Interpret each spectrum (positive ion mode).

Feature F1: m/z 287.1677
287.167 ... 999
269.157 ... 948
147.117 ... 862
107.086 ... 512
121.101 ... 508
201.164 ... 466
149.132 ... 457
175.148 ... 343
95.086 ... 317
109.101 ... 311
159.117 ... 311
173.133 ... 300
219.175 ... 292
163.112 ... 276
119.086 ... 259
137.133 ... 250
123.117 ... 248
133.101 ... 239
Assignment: The ion is C15H27O3S+. RT 6.2 min.
Fragment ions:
- m/z 95.086 C7H11+
- m/z 107.086 C8H11+
- m/z 109.101 C8H13+
- m/z 119.086 C9H11+
- m/z 123.117 C9H15+
- m/z 133.101 C10H13+
- m/z 137.133 C10H17+
- m/z 147.117 C11H15+
- m/z 149.132 C11H17+
- m/z 159.117 C12H15+
- m/z 163.112 C11H15O+
- m/z 173.133 C13H17+
- m/z 175.148 C13H19+
- m/z 201.164 C15H21+
- m/z 219.175 C15H23O+
- m/z 269.157 C15H25O2S+
- m/z 287.167 precursor

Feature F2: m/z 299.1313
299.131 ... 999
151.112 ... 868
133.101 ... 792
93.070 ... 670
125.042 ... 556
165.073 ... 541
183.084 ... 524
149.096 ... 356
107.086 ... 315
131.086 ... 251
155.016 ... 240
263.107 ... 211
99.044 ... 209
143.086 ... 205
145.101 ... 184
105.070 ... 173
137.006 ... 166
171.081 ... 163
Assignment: The ion is C15H23O4S+. RT 4.7 min.
Fragment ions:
- m/z 93.070 C7H9+
- m/z 99.044 C5H7O2+
- m/z 105.070 C8H9+
- m/z 107.086 C8H11+
- m/z 125.042 C7H9S+
- m/z 131.086 C10H11+
- m/z 133.101 C10H13+
- m/z 137.006 C7H5OS+
- m/z 143.086 C11H11+
- m/z 145.101 C11H13+
- m/z 149.096 C10H13O+
- m/z 151.112 C10H15O+
- m/z 155.016 C7H7O2S+
- m/z 165.073 C10H13S+
- m/z 171.081 C12H11O+
- m/z 183.084 C10H15OS+
- m/z 299.131 precursor

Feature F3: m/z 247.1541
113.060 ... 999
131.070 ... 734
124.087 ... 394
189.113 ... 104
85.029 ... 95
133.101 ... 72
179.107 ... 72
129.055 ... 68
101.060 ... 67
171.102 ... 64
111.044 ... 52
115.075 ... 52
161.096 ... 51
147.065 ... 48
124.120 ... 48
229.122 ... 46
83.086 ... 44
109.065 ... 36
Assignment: Ion C12H23O5+, likely [M+H]+ of C12H22O5; structure open. RT 5.7 min.
Fragment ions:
- m/z 83.086 C6H11+
- m/z 85.029 C4H5O2+
- m/z 101.060 C5H9O2+
- m/z 111.044 C6H7O2+
- m/z 113.060 C6H9O2+
- m/z 115.075 C6H11O2+
- m/z 129.055 C6H9O3+
- m/z 131.070 C6H11O3+
- m/z 133.101 C10H13+
- m/z 147.065 C6H11O4+
- m/z 161.096 C11H13O+
- m/z 171.102 C9H15O3+
- m/z 179.107 C11H15O2+
- m/z 189.113 C9H17O4+

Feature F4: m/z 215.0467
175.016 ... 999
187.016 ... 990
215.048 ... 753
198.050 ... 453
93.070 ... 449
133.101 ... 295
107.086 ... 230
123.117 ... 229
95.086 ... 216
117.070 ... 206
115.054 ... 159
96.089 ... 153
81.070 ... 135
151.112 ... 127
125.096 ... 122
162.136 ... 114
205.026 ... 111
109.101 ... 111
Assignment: Ion C9H12O4P+, likely [M+H]+ of C9H11O4P; structure open. RT 7.5 min.
Fragment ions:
- m/z 81.070 C6H9+
- m/z 93.070 C7H9+
- m/z 95.086 C7H11+
- m/z 107.086 C8H11+
- m/z 115.054 C9H7+
- m/z 117.070 C9H9+
- m/z 175.016 C6H8O4P+
- m/z 187.016 C7H8O4P+
- m/z 215.048 precursor

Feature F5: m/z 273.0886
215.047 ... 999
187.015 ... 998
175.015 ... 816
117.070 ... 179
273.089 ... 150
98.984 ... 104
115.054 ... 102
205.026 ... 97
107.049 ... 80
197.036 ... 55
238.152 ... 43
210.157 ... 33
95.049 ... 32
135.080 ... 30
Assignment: The ion is C14H18KO3+. Another ion of the same compound would help confirm this. RT 7.3 min.
Fragment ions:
- m/z 98.984 C2H4KO2+
- m/z 107.049 C7H7O+
- m/z 115.054 C9H7+
- m/z 117.070 C9H9+
- m/z 175.015 C8H8KO2+
- m/z 187.015 C9H8KO2+
- m/z 197.036 C11H10KO+
- m/z 205.026 C9H10KO3+
- m/z 215.047 C11H12KO2+
- m/z 273.089 precursor

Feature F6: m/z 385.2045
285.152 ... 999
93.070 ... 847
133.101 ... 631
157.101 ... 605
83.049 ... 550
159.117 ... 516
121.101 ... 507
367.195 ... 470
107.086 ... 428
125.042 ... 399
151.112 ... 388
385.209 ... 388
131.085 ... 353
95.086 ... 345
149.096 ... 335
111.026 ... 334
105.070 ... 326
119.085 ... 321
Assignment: The ion is best explained as C20H33O5S+. RT 5.3 min.
Fragment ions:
- m/z 83.049 C5H7O+
- m/z 93.070 C7H9+
- m/z 95.086 C7H11+
- m/z 105.070 C8H9+
- m/z 107.086 C8H11+
- m/z 111.026 C6H7S+
- m/z 119.085 C9H11+
- m/z 125.042 C7H9S+
- m/z 131.085 C10H11+
- m/z 133.101 C10H13+
- m/z 149.096 C10H13O+
- m/z 151.112 C10H15O+
- m/z 157.101 C12H13+
- m/z 159.117 C12H15+
- m/z 285.152 C15H25O3S+
- m/z 367.195 C20H31O4S+
- m/z 385.209 precursor

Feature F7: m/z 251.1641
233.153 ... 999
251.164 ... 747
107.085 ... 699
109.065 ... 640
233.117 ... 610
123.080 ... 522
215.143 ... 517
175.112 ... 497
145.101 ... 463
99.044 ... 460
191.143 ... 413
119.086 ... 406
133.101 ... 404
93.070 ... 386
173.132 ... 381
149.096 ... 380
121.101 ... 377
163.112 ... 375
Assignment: Level 3: related to the [M+H-H2O]+ ion of Walleminone, C=C1CC(O)C(O)C(C)C(=O)CC2C1CC2(C)C, with +O (+15.9949 Da). (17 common, 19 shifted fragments) That gives C15H23O3+. The link is tentative. RT 6.2 min.
Fragment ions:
- m/z 93.070 C7H9+
- m/z 99.044 C5H7O2+
- m/z 107.085 C8H11+
- m/z 109.065 C7H9O+
- m/z 119.086 C9H11+
- m/z 123.080 C8H11O+
- m/z 133.101 C10H13+
- m/z 145.101 C11H13+
- m/z 149.096 C10H13O+
- m/z 163.112 C11H15O+
- m/z 173.132 C13H17+
- m/z 175.112 C12H15O+
- m/z 191.143 C13H19O+
- m/z 215.143 C15H19O+
- m/z 233.153 C15H21O2+
- m/z 251.164 precursor

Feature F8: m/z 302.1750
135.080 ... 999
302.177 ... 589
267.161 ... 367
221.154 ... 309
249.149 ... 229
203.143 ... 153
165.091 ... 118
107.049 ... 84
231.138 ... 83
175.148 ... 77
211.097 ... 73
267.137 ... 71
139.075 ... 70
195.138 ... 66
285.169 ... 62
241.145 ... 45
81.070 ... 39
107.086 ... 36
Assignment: The ion is C18H24NO3+. RT 5.8 min.
Fragment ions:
- m/z 107.049 C7H7O+
- m/z 135.080 C9H11O+
- m/z 139.075 C8H11O2+
- m/z 165.091 C10H13O2+
- m/z 175.148 C13H19+
- m/z 195.138 C12H19O2+
- m/z 203.143 C14H19O+
- m/z 221.154 C14H21O2+
- m/z 231.138 C15H19O2+
- m/z 249.149 C15H21O3+
- m/z 267.137 C18H19O2+
- m/z 302.177 precursor

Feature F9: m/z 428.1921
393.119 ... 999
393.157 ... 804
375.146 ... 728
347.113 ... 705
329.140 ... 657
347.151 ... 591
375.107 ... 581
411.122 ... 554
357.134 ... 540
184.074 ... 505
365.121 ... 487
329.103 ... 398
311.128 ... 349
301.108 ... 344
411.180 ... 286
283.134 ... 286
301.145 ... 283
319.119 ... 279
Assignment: No annotation. RT 3.9 min.

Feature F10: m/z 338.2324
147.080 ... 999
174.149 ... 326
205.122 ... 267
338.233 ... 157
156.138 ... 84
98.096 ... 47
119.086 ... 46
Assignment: The ion is C19H32NO4+. Class: Benzene and substituted derivatives. RT 6.3 min.
Fragment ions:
- m/z 98.096 C6H12N+
- m/z 119.086 C9H11+
- m/z 147.080 C10H11O+
- m/z 156.138 C9H18NO+
- m/z 174.149 C9H20NO2+
- m/z 205.122 C13H17O2+
- m/z 338.233 precursor

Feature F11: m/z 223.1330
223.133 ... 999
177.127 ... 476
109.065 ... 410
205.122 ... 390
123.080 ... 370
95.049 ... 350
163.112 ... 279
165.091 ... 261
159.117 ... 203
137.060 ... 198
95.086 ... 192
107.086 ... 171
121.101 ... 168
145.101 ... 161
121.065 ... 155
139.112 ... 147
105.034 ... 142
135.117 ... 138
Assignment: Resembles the [M+H]+ spectrum of 1,2-Dihydro-alpha-santonin (CC1=C2C3OC(=O)C(C)C3CCC2(C)CCC1=O, m/z 249.1485); the precursor differs by -C2H2. 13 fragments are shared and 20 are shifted. Likely C13H18O3, observed as [M+H]+. The scaffold is a hypothesis. RT 7.1 min.
Fragment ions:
- m/z 95.049 C6H7O+
- m/z 95.086 C7H11+
- m/z 107.086 C8H11+
- m/z 109.065 C7H9O+
- m/z 121.065 C8H9O+
- m/z 123.080 C8H11O+
- m/z 135.117 C10H15+
- m/z 139.112 C9H15O+
- m/z 145.101 C11H13+
- m/z 159.117 C12H15+
- m/z 163.112 C11H15O+
- m/z 165.091 C10H13O2+
- m/z 177.127 C12H17O+
- m/z 205.122 C13H17O2+
- m/z 223.133 precursor

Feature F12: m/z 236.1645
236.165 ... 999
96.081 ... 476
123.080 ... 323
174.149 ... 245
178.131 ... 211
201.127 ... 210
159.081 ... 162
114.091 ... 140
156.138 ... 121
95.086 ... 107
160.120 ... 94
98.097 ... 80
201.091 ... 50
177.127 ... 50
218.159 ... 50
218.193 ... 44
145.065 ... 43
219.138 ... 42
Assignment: The ion is C14H22NO2+. RT 7.2 min.
Fragment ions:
- m/z 95.086 C7H11+
- m/z 96.081 C6H10N+
- m/z 98.097 C6H12N+
- m/z 114.091 C6H12NO+
- m/z 123.080 C8H11O+
- m/z 156.138 C9H18NO+
- m/z 159.081 C11H11O+
- m/z 177.127 C12H17O+
- m/z 201.127 C14H17O+
- m/z 219.138 C14H19O2+
- m/z 236.165 precursor

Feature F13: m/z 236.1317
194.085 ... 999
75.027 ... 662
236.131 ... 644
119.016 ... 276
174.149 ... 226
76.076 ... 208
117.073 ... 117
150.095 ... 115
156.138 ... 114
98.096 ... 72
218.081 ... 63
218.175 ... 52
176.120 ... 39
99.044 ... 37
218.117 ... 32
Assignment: Ion C10H22NO3S+; neutral C10H21NO3S, RDBE 1; structure open. RT 4.0 min.
Fragment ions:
- m/z 75.027 C3H7S+
- m/z 76.076 C3H10NO+
- m/z 98.096 C6H12N+
- m/z 117.073 C6H13S+
- m/z 119.016 C4H7O2S+
- m/z 150.095 C6H16NOS+
- m/z 156.138 C9H18NO+
- m/z 174.149 C9H20NO2+
- m/z 194.085 C7H16NO3S+
- m/z 236.131 precursor

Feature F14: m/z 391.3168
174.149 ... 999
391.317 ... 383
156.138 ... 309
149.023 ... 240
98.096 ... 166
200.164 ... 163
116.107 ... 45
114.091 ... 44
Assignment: Ion C20H43N2O5+, likely [M+H]+ of C20H42N2O5; structure open. RT 7.4 min.
Fragment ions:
- m/z 98.096 C6H12N+
- m/z 114.091 C6H12NO+
- m/z 116.107 C6H14NO+
- m/z 156.138 C9H18NO+
- m/z 174.149 C9H20NO2+
- m/z 200.164 C11H22NO2+
- m/z 391.317 precursor

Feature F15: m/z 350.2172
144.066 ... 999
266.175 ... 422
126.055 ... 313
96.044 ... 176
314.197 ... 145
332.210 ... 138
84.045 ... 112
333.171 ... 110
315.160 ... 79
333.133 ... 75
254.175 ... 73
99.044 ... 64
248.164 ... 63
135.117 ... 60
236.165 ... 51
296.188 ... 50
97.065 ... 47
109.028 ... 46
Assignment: The ion is C16H32NO7+. RT 6.0 min.
Fragment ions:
- m/z 84.045 C4H6NO+
- m/z 96.044 C5H6NO+
- m/z 97.065 C6H9O+
- m/z 99.044 C5H7O2+
- m/z 109.028 C6H5O2+
- m/z 126.055 C6H8NO2+
- m/z 135.117 C10H15+
- m/z 144.066 C6H10NO3+
- m/z 236.165 C14H22NO2+
- m/z 248.164 C15H22NO2+
- m/z 254.175 C14H24NO3+
- m/z 266.175 C15H24NO3+
- m/z 314.197 C16H28NO5+

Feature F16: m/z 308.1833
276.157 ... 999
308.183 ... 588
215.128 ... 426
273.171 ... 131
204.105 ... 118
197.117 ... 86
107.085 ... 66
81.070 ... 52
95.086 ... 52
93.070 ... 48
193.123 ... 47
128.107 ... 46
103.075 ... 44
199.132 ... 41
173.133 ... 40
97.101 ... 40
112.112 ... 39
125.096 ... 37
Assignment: The ion is C15H27NNaO4+. Another ion of the same compound would help confirm this. RT 7.2 min.
Fragment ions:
- m/z 81.070 C6H9+
- m/z 93.070 C7H9+
- m/z 95.086 C7H11+
- m/z 97.101 C7H13+
- m/z 103.075 C5H11O2+
- m/z 107.085 C8H11+
- m/z 128.107 C7H14NO+
- m/z 173.133 C13H17+
- m/z 193.123 C12H17O2+
- m/z 197.117 C11H17O3+
- m/z 199.132 C11H19O3+
- m/z 215.128 C11H19O4+
- m/z 276.157 C14H23NNaO3+
- m/z 308.183 precursor

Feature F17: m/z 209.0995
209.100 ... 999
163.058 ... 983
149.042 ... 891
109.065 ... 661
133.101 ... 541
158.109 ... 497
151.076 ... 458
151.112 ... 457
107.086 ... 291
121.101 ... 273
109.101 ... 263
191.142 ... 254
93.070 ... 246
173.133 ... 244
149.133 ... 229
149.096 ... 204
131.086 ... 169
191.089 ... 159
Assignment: The ion is C12H17OS+. RT 7.1 min.
Fragment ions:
- m/z 93.070 C7H9+
- m/z 107.086 C8H11+
- m/z 109.065 C7H9O+
- m/z 109.101 C8H13+
- m/z 131.086 C10H11+
- m/z 133.101 C10H13+
- m/z 149.042 C9H9S+
- m/z 149.096 C10H13O+
- m/z 149.133 C11H17+
- m/z 151.112 C10H15O+
- m/z 158.109 C12H14+•
- m/z 163.058 C10H11S+
- m/z 191.089 C12H15S+
- m/z 209.100 precursor

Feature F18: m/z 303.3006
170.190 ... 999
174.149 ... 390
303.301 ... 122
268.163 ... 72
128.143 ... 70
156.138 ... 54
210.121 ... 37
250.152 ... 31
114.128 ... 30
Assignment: Ion C17H39N2O2+, likely [M+H]+ of C17H38N2O2; structure open. Class: Organonitrogen compounds. RT 5.3 min.
Fragment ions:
- m/z 128.143 C8H18N+
- m/z 156.138 C9H18NO+
- m/z 170.190 C11H24N+
- m/z 174.149 C9H20NO2+
- m/z 303.301 precursor
Possible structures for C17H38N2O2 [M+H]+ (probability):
- CCCCN(CCCC)CC(C)N(CC(C)O)CC(C)O 0.11
- CCCCN(CCCC)C(C)CN(CC(C)O)CC(C)O 0.03
- CCCCN(CCCC)C(CC)N(CC(C)O)CC(C)O (in silico) 0.03
- CCCCN(CCCC)CCCN(CC(C)O)CC(C)O 0.03
- other 0.80

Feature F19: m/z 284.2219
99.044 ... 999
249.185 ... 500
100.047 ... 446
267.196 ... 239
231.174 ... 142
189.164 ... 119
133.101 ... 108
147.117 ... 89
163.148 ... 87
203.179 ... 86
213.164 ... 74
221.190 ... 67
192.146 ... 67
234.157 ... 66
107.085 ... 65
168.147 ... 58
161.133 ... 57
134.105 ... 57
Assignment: Ion C16H30NO3+, likely [M+NH4]+ of C16H26O3; structure open. RT 8.3 min.
Fragment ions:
- m/z 99.044 C5H7O2+
- m/z 107.085 C8H11+
- m/z 133.101 C10H13+
- m/z 147.117 C11H15+
- m/z 163.148 C12H19+
- m/z 189.164 C14H21+
- m/z 203.179 C15H23+
- m/z 213.164 C16H21+
- m/z 221.190 C15H25O+
- m/z 231.174 C16H23O+
- m/z 249.185 C16H25O2+
- m/z 267.196 C16H27O3+

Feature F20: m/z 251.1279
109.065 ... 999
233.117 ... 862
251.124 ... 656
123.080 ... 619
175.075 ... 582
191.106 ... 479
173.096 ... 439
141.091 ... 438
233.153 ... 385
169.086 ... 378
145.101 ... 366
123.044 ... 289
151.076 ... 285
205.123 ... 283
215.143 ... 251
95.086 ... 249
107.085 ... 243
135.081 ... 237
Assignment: Unassigned. RT 5.0 min.

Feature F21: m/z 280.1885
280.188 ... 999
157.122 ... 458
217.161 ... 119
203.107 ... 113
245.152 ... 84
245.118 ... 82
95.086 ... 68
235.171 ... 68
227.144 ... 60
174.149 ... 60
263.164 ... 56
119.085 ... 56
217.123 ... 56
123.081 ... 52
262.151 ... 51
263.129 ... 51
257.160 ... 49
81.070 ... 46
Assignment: Ion C14H27NNaO3+, likely [M+Na]+ of C14H27NO3; structure open. Another ion of the same compound would help confirm this. RT 8.2 min.
Fragment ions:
- m/z 81.070 C6H9+
- m/z 95.086 C7H11+
- m/z 119.085 C9H11+
- m/z 123.081 C8H11O+
- m/z 157.122 C9H17O2+
- m/z 174.149 C9H20NO2+
- m/z 280.188 precursor

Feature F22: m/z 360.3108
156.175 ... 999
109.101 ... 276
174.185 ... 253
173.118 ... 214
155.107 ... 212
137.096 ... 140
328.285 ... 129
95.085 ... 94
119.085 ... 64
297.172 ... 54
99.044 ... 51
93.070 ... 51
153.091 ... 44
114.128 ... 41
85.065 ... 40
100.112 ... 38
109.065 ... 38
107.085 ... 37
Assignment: Ion C20H42NO4+, likely [M+H]+ of C20H41NO4; structure open. Class: Fatty Acyls. RT 7.2 min.
Fragment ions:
- m/z 85.065 C5H9O+
- m/z 93.070 C7H9+
- m/z 95.085 C7H11+
- m/z 99.044 C5H7O2+
- m/z 109.101 C8H13+
- m/z 114.128 C7H16N+
- m/z 119.085 C9H11+
- m/z 137.096 C9H13O+
- m/z 153.091 C9H13O2+
- m/z 155.107 C9H15O2+
- m/z 156.175 C10H22N+
- m/z 173.118 C9H17O3+
- m/z 174.185 C10H24NO+
- m/z 328.285 C19H38NO3+

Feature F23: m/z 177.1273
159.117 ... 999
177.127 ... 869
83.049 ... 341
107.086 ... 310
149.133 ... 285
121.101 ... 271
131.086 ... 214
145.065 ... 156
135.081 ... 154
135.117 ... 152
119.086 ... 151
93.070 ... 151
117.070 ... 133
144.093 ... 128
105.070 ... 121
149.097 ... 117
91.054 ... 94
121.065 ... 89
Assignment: The ion is C12H17O+. RT 7.2 min.
Fragment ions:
- m/z 83.049 C5H7O+
- m/z 91.054 C7H7+
- m/z 93.070 C7H9+
- m/z 105.070 C8H9+
- m/z 107.086 C8H11+
- m/z 117.070 C9H9+
- m/z 119.086 C9H11+
- m/z 121.065 C8H9O+
- m/z 131.086 C10H11+
- m/z 135.081 C9H11O+
- m/z 135.117 C10H15+
- m/z 144.093 C11H12+•
- m/z 149.097 C10H13O+
- m/z 149.133 C11H17+
- m/z 159.117 C12H15+
- m/z 177.127 precursor

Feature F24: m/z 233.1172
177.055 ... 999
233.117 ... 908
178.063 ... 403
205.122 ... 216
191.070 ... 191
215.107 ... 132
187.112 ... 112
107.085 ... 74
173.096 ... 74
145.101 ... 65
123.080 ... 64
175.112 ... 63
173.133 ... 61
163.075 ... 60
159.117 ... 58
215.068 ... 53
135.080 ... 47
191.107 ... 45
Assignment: The ion is C14H17O3+. RT 5.6 min.
Fragment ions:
- m/z 107.085 C8H11+
- m/z 123.080 C8H11O+
- m/z 135.080 C9H11O+
- m/z 145.101 C11H13+
- m/z 159.117 C12H15+
- m/z 163.075 C10H11O2+
- m/z 173.096 C12H13O+
- m/z 175.112 C12H15O+
- m/z 177.055 C10H9O3+
- m/z 178.063 C10H10O3+•
- m/z 187.112 C13H15O+
- m/z 191.070 C11H11O3+
- m/z 191.107 C12H15O2+
- m/z 205.122 C13H17O2+
- m/z 215.107 C14H15O2+
- m/z 233.117 precursor

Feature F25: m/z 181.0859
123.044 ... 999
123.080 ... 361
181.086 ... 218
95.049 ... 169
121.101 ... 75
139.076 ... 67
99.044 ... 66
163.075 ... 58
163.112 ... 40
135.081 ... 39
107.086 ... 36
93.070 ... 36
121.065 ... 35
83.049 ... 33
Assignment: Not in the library, but it fragments like Vanillin (COc1cc(C=O)ccc1O) offset by +28.0313 = +C2H4. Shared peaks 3, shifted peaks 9. Formula C10H12O3, [M+H]+. The link is tentative. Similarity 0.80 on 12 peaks. RT 5.5 min.
Fragment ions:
- m/z 83.049 C5H7O+
- m/z 93.070 C7H9+
- m/z 95.049 C6H7O+
- m/z 99.044 C5H7O2+
- m/z 107.086 C8H11+
- m/z 123.044 C7H7O2+
- m/z 123.080 C8H11O+
- m/z 135.081 C9H11O+
- m/z 139.076 C8H11O2+
- m/z 163.075 C10H11O2+
- m/z 181.086 precursor

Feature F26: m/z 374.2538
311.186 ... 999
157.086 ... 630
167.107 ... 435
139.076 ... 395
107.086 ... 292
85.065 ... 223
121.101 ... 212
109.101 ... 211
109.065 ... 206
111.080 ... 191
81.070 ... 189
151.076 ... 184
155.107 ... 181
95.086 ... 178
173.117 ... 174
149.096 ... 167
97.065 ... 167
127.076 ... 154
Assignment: Ion C19H36NO6+, likely [M+NH4]+ of C19H32O6; structure open. RT 8.0 min.
Fragment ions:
- m/z 81.070 C6H9+
- m/z 85.065 C5H9O+
- m/z 95.086 C7H11+
- m/z 97.065 C6H9O+
- m/z 107.086 C8H11+
- m/z 109.065 C7H9O+
- m/z 109.101 C8H13+
- m/z 111.080 C7H11O+
- m/z 127.076 C7H11O2+
- m/z 139.076 C8H11O2+
- m/z 149.096 C10H13O+
- m/z 151.076 C9H11O2+
- m/z 155.107 C9H15O2+
- m/z 157.086 C8H13O3+
- m/z 167.107 C10H15O2+
- m/z 173.117 C9H17O3+
- m/z 311.186 C17H27O5+

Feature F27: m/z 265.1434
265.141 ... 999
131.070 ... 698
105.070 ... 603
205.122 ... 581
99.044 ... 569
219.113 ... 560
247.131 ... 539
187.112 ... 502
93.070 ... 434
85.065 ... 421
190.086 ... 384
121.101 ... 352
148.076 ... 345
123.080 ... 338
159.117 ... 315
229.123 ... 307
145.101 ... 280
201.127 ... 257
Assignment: Unknown. RT 4.7 min.

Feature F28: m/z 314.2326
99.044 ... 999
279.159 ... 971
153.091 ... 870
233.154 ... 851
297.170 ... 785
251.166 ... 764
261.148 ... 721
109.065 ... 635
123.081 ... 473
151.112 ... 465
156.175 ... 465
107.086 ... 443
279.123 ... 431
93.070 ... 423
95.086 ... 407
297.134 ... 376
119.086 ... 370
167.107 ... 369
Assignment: The ion is C17H32NO4+. RT 6.9 min.
Fragment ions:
- m/z 93.070 C7H9+
- m/z 95.086 C7H11+
- m/z 99.044 C5H7O2+
- m/z 107.086 C8H11+
- m/z 109.065 C7H9O+
- m/z 119.086 C9H11+
- m/z 123.081 C8H11O+
- m/z 151.112 C10H15O+
- m/z 153.091 C9H13O2+
- m/z 156.175 C10H22N+
- m/z 167.107 C10H15O2+
- m/z 233.154 C15H21O2+

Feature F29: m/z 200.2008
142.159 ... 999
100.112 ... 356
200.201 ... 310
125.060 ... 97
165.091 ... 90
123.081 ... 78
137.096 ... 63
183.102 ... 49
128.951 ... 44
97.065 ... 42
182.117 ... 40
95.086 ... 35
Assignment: Ion C12H26NO+, likely [M+H]+ of C12H25NO; structure open. RT 4.0 min.
Fragment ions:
- m/z 97.065 C6H9O+
- m/z 100.112 C6H14N+
- m/z 142.159 C9H20N+
- m/z 200.201 precursor
Possible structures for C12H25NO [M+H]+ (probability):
- 4-(dibutylamino)butan-2-one, CCCCN(CCCC)CCC(C)=O 0.11
- other 0.89

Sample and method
Source given for the study: environmental samples
MS platform: Q Exactive
Study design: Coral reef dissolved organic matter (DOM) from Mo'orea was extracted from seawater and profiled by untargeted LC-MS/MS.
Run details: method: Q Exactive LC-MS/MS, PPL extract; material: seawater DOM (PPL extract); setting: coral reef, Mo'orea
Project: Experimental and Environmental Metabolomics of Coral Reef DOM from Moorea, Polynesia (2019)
